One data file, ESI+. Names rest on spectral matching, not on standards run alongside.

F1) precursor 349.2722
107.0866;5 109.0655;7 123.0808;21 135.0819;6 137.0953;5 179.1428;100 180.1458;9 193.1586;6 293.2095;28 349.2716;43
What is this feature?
Ion formula probably C22H37O3+. RT 587 s.
Assigned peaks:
- 107.0866: C8H11+
- 109.0655: C7H9O+
- 123.0808: C8H11O+
- 137.0953: C9H13O+
- 179.1428: C12H19O+
- 193.1586: C13H21O+
- 293.2095: C18H29O3+ (C4H8 lost)
- 349.2716: C22H37O3+ (precursor)

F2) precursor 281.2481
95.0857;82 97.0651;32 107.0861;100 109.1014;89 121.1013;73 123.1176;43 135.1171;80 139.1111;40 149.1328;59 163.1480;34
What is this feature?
Ion formula probably C18H33O2+. RT 591 s.
Assigned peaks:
- 95.0857: C7H11+
- 97.0651: C6H9O+
- 107.0861: C8H11+
- 109.1014: C8H13+
- 121.1013: C9H13+
- 123.1176: C9H15+
- 135.1171: C10H15+
- 139.1111: C9H15O+
- 149.1328: C11H17+
- 163.1480: C12H19+

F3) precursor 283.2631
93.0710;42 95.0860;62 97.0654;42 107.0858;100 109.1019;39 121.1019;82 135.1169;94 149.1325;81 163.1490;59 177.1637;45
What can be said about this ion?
Ion C18H35O2+, likely [M+H]+ of C18H34O2; structure open. RT 597 s.
Assigned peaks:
- 93.0710: C7H9+
- 95.0860: C7H11+
- 97.0654: C6H9O+
- 107.0858: C8H11+
- 109.1019: C8H13+
- 121.1019: C9H13+
- 135.1169: C10H15+
- 149.1325: C11H17+

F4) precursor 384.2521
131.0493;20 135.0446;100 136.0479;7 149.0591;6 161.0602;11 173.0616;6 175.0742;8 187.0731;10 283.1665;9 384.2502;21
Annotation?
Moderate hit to guineensine, c12ccc(C=CCCCCCCC=CC=CC(=O)NCC(C)C)cc1OCO2; C24H33NO3 as [M+H]+. The formula is firmer than the structure. Chain isomers are possible. RT 608 s.
Assigned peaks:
- 131.0493: C9H7O+
- 135.0446: C8H7O2+
- 149.0591: C9H9O2+
- 161.0602: C10H9O2+
- 175.0742: C11H11O2+
- 384.2502: C24H34NO3+ (precursor)

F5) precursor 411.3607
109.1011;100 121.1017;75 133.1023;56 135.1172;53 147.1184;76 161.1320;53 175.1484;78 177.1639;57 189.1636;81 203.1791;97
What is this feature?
Ion C29H47O+, likely [M+H]+ of C29H46O; structure open. RT 625 s.
Assigned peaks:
- 109.1011: C8H13+
- 121.1017: C9H13+
- 133.1023: C10H13+
- 135.1172: C10H15+
- 161.1320: C12H17+
- 175.1484: C13H19+
- 177.1639: C13H21+
- 189.1636: C14H21+
- 203.1791: C15H23+
Ranked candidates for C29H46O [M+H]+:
- CC1(C)CCC2CCC3(C)C(=CCC4C5(C)CCC(=O)C(C)(C)C5CCC43C)C2C1: 26%
- CC1CCC2(C)CCC3(C)C(=CCC4C5(C)CCC(=O)C(C)C5CCC43C)C2C1C: 3%
- none of these: 71%

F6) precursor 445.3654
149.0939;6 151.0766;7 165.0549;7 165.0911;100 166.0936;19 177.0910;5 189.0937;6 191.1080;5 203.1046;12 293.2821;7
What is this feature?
Ion formula C29H49O3+; adduct and structure open. RT 626 s.
Assigned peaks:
- 151.0766: C9H11O2+
- 165.0549: C9H9O3+
- 165.0911: C10H13O2+
- 177.0910: C11H13O2+
- 191.1080: C12H15O2+
- 293.2821: C20H37O+
Ranked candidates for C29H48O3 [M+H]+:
- Cc1c(C)c2c(c(C)c1O)CC(=O)C(C)(CCCC(C)CCCC(C)CCCC(C)C)O2: 21%
- Cc1c(C)c2c(c(C)c1O)CCC(C=O)(CCCC(C)CCCC(C)CCCC(C)C)O2 (in silico): 3%
- none of these: 76%

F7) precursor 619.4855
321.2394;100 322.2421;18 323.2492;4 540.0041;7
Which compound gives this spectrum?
Ion formula C36H68NaO6+; adduct and structure open. RT 631 s.
Assigned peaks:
- 321.2394: C18H34NaO3+

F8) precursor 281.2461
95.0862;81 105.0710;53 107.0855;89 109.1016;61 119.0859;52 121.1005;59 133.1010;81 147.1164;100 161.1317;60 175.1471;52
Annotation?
Ion formula C18H33O2+; adduct and structure open. Class: Fatty Acyls. RT 651 s.
Assigned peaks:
- 95.0862: C7H11+
- 105.0710: C8H9+
- 107.0855: C8H11+
- 109.1016: C8H13+
- 119.0859: C9H11+
- 121.1005: C9H13+
- 133.1010: C10H13+
- 147.1164: C11H15+

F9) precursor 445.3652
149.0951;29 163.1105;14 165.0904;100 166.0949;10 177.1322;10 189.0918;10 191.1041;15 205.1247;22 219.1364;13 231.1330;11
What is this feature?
Ion formula C29H49O3+; adduct and structure open. RT 663 s.
Assigned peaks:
- 149.0951: C10H13O+
- 165.0904: C10H13O2+
- 189.0918: C12H13O2+
- 219.1364: C14H19O2+

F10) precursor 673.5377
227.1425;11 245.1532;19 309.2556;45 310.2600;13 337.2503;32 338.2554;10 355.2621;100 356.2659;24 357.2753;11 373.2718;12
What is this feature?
Ion C42H73O6+, likely [M+H]+ of C42H72O6; structure open. RT 769 s.
Assigned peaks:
- 227.1425: C16H19O+
- 245.1532: C16H21O2+
- 309.2556: C23H33+
- 337.2503: C24H33O+
- 355.2621: C24H35O2+
- 373.2718: C24H37O3+
Ranked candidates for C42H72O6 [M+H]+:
- CCCCCCC(O)CCCCCCCCCCC(=O)OC1CCC2(C)C(CCC3C2CC(=O)C2(C)C(C(C)CCC(=O)O)CCC32)C1 (in silico): 9%
- CCCCCCCCC=CCCCCCCCC(=O)OC1CCC2(C)C(C1)CC(O)C1C2CC(O)C2(C)C(C(C)CCC(=O)O)CCC12: 7%
- none of these: 84%

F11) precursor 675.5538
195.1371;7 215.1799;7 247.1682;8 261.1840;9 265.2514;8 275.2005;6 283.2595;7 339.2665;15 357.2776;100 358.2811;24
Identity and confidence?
Ion formula C42H75O6+; adduct and structure open. RT 784 s.
Assigned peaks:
- 195.1371: C12H19O2+
- 215.1799: C16H23+
- 247.1682: C16H23O2+
- 261.1840: C17H25O2+
- 265.2514: C18H33O+
- 275.2005: C18H27O2+
- 339.2665: C24H35O+
- 357.2776: C24H37O2+

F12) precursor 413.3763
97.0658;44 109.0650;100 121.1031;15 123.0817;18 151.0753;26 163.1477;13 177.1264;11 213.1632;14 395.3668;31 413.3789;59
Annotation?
Ion formula C29H49O+; adduct and structure open. RT 816 s.
Assigned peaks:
- 97.0658: C6H9O+
- 109.0650: C7H9O+
- 123.0817: C8H11O+
- 163.1477: C12H19+
- 177.1264: C12H17O+
- 213.1632: C16H21+
- 395.3668: C29H47+ (H2O lost)
- 413.3789: C29H49O+ (precursor)

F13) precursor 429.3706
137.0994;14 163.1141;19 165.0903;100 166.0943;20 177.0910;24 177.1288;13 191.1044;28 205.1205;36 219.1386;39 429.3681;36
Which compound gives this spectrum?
Ion formula C29H49O2+; adduct and structure open. RT 826 s.
Assigned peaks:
- 165.0903: C10H13O2+
- 177.0910: C11H13O2+
- 177.1288: C12H17O+
- 219.1386: C14H19O2+
- 429.3681: C29H49O2+ (precursor)

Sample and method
Organism or sample type: Homo sapiens
Mass spectrometer: maXis
Method: aqueous extract, maXis
Material: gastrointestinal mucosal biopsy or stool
Dataset: Human dataset
